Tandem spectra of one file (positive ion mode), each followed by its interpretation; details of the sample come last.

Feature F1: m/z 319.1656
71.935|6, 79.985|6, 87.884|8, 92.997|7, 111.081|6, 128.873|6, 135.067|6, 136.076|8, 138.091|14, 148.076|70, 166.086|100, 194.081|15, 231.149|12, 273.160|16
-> Ion C17H23N2O4+, likely [M+H]+ of C17H22N2O4; structure open. Estimated probability 0.91. Eluted at 3.5 min.
Peaks: 273.160 C16H21N2O2+ (loss of CH2O2) | 231.149 C14H19N2O+ (loss of C3H4O3) | 194.081 C10H12NO3+ | 166.086 C9H12NO2+ | 148.076 C9H10NO+ | 138.091 C8H12NO+ | 136.076 C8H10NO+ | 111.081 C7H11O+

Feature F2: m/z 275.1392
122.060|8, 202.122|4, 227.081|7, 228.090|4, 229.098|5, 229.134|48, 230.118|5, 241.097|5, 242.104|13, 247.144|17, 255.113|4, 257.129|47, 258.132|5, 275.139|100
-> Ion C15H19N2O3+, likely [M+H]+ of C15H18N2O3; structure open. Estimated probability 0.95. Eluted at 3.3 min.
Peaks: 275.139 precursor | 257.129 C15H17N2O2+ (loss of H2O) | 247.144 C14H19N2O2+ (loss of CO) | 241.097 C14H13N2O2+ (loss of CH6O) | 230.118 C14H16NO2+ (loss of CH3NO) | 229.134 C14H17N2O+ (loss of CH2O2) | 229.098 C13H13N2O2+ (loss of C2H6O) | 227.081 C13H11N2O2+ (loss of C2H8O) | 202.122 C13H16NO+ (loss of C2H3NO2) | 122.060 C7H8NO+

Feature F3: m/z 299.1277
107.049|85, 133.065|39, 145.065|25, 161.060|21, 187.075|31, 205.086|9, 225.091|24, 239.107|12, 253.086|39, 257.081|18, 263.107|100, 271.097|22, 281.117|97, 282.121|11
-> [M+H]+ of C18H18O4. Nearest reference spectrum Enterolactone, O=C1OCC(Cc2cccc(O)c2)C1Cc1cccc(O)c1; the fit is partial, so an isomer is as likely. Compound class: Lignans, neolignans and related compounds > Furanoid lignans. Eluted at 3.2 min.
Peaks: 281.117 C18H17O3+ (loss of H2O) | 263.107 C18H15O2+ (loss of 2 H2O) | 239.107 C16H15O2+ (loss of C2H4O2) | 205.086 C12H13O3+ (loss of C6H6O) | 187.075 C12H11O2+ | 161.060 C10H9O2+ | 145.065 C10H9O+ | 133.065 C9H9O+ | 107.049 C7H7O+

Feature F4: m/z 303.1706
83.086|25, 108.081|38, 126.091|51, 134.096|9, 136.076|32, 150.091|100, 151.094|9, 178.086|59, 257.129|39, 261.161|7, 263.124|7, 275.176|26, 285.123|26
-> Ion formula C17H23N2O3+; adduct and structure open. Estimated probability 0.99. Eluted at 3.7 min.
Peaks: 275.176 C16H23N2O2+ (loss of CO) | 261.161 C15H21N2O2+ (loss of C2H2O) | 257.129 C15H17N2O2+ (loss of C2H6O) | 178.086 C10H12NO2+ | 150.091 C9H12NO+ | 136.076 C8H10NO+ | 134.096 C9H12N+ | 126.091 C7H12NO+ | 108.081 C7H10N+ | 83.086 C6H11+

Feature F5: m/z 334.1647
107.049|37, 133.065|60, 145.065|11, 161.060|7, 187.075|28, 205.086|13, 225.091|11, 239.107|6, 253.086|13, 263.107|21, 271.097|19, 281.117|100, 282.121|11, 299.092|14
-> Ion C18H24NO5+, likely [M+NH4]+ of C18H20O5; structure open. Estimated probability 0.96. Eluted at 3.2 min.
Peaks: 281.117 C18H17O3+ (loss of 2 H2O + NH3) | 271.097 C16H15O4+ (loss of C2H9NO) | 263.107 C18H15O2+ (loss of H9NO3) | 253.086 C16H13O3+ (loss of C2H11NO2) | 239.107 C16H15O2+ (loss of C2H9NO3) | 225.091 C15H13O2+ | 205.086 C12H13O3+ | 187.075 C12H11O2+ | 161.060 C10H9O2+ | 145.065 C10H9O+ | 133.065 C9H9O+ | 107.049 C7H7O+

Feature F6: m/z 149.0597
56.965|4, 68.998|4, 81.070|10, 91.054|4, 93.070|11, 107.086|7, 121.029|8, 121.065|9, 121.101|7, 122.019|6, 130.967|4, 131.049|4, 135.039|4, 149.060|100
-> Ion formula C9H9O2+; adduct and structure open. Estimated probability 1.00. Eluted at 3.6 min.
Peaks: 149.060 precursor | 131.049 C9H7O+ (loss of H2O) | 121.065 C8H9O+ (loss of CO) | 121.029 C7H5O2+ (loss of C2H4) | 93.070 C7H9+ (loss of C2O2) | 91.054 C7H7+ (loss of C2H2O2) | 68.998 C3HO2+ (loss of C6H8)

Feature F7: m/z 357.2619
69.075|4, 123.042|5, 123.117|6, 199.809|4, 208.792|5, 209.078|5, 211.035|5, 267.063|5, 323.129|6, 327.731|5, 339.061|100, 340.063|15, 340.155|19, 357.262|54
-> Not annotated. Eluted at 3.4 min.

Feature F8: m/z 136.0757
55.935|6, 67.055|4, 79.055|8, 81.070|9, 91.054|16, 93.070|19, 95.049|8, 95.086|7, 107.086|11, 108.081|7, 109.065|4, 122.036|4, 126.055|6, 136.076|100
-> Ion formula C8H10NO+; adduct and structure open. Estimated probability 1.00. Eluted at 3.3 min.
Peaks: 136.076 precursor | 109.065 C7H9O+ (loss of HCN) | 108.081 C7H10N+ (loss of CO) | 95.049 C6H7O+ (loss of C2H3N) | 93.070 C7H9+ (loss of HNCO) | 91.054 C7H7+ (loss of CH3NO) | 81.070 C6H9+ (loss of C2HNO) | 79.055 C6H7+ (loss of C2H3NO) | 67.055 C5H7+ (loss of C3H3NO)

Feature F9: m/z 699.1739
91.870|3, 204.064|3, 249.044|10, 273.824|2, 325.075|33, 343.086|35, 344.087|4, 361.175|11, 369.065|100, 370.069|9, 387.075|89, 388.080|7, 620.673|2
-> No confident match or formula. Eluted at 3.4 min.

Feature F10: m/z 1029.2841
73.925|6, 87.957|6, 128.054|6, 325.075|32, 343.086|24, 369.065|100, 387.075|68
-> No annotation. Eluted at 3.4 min.

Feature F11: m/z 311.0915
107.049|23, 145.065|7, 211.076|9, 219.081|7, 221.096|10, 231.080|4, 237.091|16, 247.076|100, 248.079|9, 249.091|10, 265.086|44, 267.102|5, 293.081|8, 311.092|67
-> Ion C18H15O5+, likely [M+H]+ of C18H14O5; structure open. Estimated probability 0.96. Eluted at 3.2 min.
Peaks: 311.092 precursor | 293.081 C18H13O4+ (loss of H2O) | 267.102 C17H15O3+ (loss of CO2) | 265.086 C17H13O3+ (loss of CH2O2) | 249.091 C17H13O2+ (loss of CH2O3) | 247.076 C17H11O2+ (loss of CH2O2 + H2O) | 237.091 C16H13O2+ (loss of C2H2O3) | 231.080 C17H11O+ (loss of CH4O4) | 221.096 C16H13O+ (loss of C2H2O4) | 219.081 C16H11O+ (loss of C2H4O4) | 211.076 C14H11O2+ | 145.065 C10H9O+ | 107.049 C7H7O+

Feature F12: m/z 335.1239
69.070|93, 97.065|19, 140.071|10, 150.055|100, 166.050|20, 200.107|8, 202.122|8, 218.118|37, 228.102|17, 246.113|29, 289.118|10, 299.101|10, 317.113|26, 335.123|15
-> Ion formula C16H19N2O6+; adduct and structure open. Estimated probability 0.95. Eluted at 3.5 min.
Peaks: 335.123 precursor | 317.113 C16H17N2O5+ (loss of H2O) | 289.118 C15H17N2O4+ (loss of CH2O2) | 246.113 C14H16NO3+ (loss of C2H3NO3) | 228.102 C14H14NO2+ | 218.118 C13H16NO2+ | 202.122 C13H16NO+ | 200.107 C13H14NO+ | 166.050 C8H8NO3+ | 150.055 C8H8NO2+ | 140.071 C7H10NO2+ | 97.065 C6H9O+ | 69.070 C5H9+

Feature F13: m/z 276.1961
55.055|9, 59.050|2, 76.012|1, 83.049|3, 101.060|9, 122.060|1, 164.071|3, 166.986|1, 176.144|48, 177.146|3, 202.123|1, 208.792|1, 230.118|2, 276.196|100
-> Ion formula C17H26NO2+; adduct and structure open. Estimated probability 0.99. Eluted at 3.5 min.
Peaks: 276.196 precursor | 176.144 C12H18N+ | 164.071 C9H10NO2+ | 101.060 C5H9O2+ | 83.049 C5H7O+ | 59.050 C3H7O+ | 55.055 C4H7+

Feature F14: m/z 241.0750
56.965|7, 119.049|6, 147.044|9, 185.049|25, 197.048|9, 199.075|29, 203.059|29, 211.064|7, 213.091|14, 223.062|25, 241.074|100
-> Unknown. Eluted at 3.7 min.

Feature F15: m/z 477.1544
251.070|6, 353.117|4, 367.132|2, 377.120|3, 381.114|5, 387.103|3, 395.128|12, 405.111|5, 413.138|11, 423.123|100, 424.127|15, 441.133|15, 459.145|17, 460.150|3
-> Ion C27H25O8+, likely [M+H]+ of C27H24O8; structure open. Estimated probability 0.90. Eluted at 3.6 min.
Peaks: 459.145 C27H23O7+ (loss of H2O) | 441.133 C27H21O6+ (loss of 2 H2O) | 423.123 C27H19O5+ (loss of 3 H2O) | 413.138 C26H21O5+ (loss of CH2O2 + H2O) | 395.128 C26H19O4+ (loss of CH6O4) | 353.117 C24H17O3+ | 251.070 C16H11O3+

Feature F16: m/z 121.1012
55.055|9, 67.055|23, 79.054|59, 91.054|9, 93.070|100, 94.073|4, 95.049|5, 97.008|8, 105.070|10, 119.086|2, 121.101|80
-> Ion formula C9H13+; adduct and structure open. Estimated probability 1.00. Eluted at 3.7 min.
Peaks: 121.101 precursor | 105.070 C8H9+ (loss of CH4) | 93.070 C7H9+ (loss of C2H4) | 91.054 C7H7+ (loss of C2H6) | 79.054 C6H7+ (loss of C3H6) | 67.055 C5H7+ (loss of C4H6) | 55.055 C4H7+ (loss of C5H6)

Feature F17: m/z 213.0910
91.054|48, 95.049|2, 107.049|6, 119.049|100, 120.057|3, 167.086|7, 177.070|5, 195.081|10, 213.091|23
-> Ion formula C14H13O2+; adduct and structure open. Likely class: Stilbenes. Estimated probability 1.00. Eluted at 3.6 min.
Peaks: 213.091 precursor | 195.081 C14H11O+ (loss of H2O) | 177.070 C14H9+ (loss of 2 H2O) | 167.086 C13H11+ (loss of CH2O2) | 119.049 C8H7O+ (loss of C6H6O) | 107.049 C7H7O+ | 91.054 C7H7+

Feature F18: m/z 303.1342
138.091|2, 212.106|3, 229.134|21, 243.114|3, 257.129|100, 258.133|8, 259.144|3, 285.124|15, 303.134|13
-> Ion C16H19N2O4+, likely [M+H]+ of C16H18N2O4; structure open. Estimated probability 0.93. Eluted at 3.5 min.
Candidates for C16H18N2O4 [M+H]+, with the chance of each: 0.10 C=CC1=C(C)C(=CC2=C(C)C(CCC(=O)O)C(=O)N2)NC1=O | 0.07 CCC1=C(C)C(=O)NC1=CC1=NC(=O)C(CCC(=O)O)=C1C (in silico) | 0.83 none of these
Peaks: 303.134 precursor | 285.124 C16H17N2O3+ (loss of H2O) | 257.129 C15H17N2O2+ (loss of CH2O2) | 229.134 C14H17N2O+ (loss of C2H2O3)

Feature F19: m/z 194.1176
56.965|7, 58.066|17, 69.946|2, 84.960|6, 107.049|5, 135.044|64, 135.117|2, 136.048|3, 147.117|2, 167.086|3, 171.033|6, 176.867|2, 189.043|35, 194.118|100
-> Ion formula C11H16NO2+; adduct and structure open. Estimated probability 1.00. Eluted at 3.6 min.
Candidates for C11H16NO2 [M]+, with the chance of each: 0.33 (4-carboxyphenyl)methyl-trimethylazanium, C[N+](C)(C)Cc1ccc(C(=O)O)cc1 | 0.13 (3-carboxyphenyl)methyl-trimethylazanium, C[N+](C)(C)Cc1cccc(C(=O)O)c1 | 0.54 none of these
Peaks: 194.118 precursor | 135.044 C8H7O2+ (loss of C3H9N) | 107.049 C7H7O+ (loss of C4H9NO) | 58.066 C3H8N+

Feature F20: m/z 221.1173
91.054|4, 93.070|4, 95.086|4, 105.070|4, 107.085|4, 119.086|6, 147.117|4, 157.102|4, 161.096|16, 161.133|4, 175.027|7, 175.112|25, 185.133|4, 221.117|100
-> Ion C13H17O3+, likely [M+H]+ of C13H16O3; structure open. Estimated probability 0.75. Eluted at 3.6 min.
Peaks: 221.117 precursor | 175.112 C12H15O+ (loss of CH2O2) | 161.096 C11H13O+ (loss of C2H4O2) | 157.102 C12H13+ (loss of CH2O2 + H2O) | 147.117 C11H15+ (loss of C2H2O3) | 119.086 C9H11+ | 107.085 C8H11+ | 105.070 C8H9+ | 95.086 C7H11+ | 93.070 C7H9+ | 91.054 C7H7+

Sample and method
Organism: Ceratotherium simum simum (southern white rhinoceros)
Instrument: Q Exactive
Sample: health: healthy; material: feces; sex: female; extract: methanol-water (1:1); method: C18 reverse phase, positive ESI, Q Exactive
Study: SD Zoo - Rhino fecal samples 2019
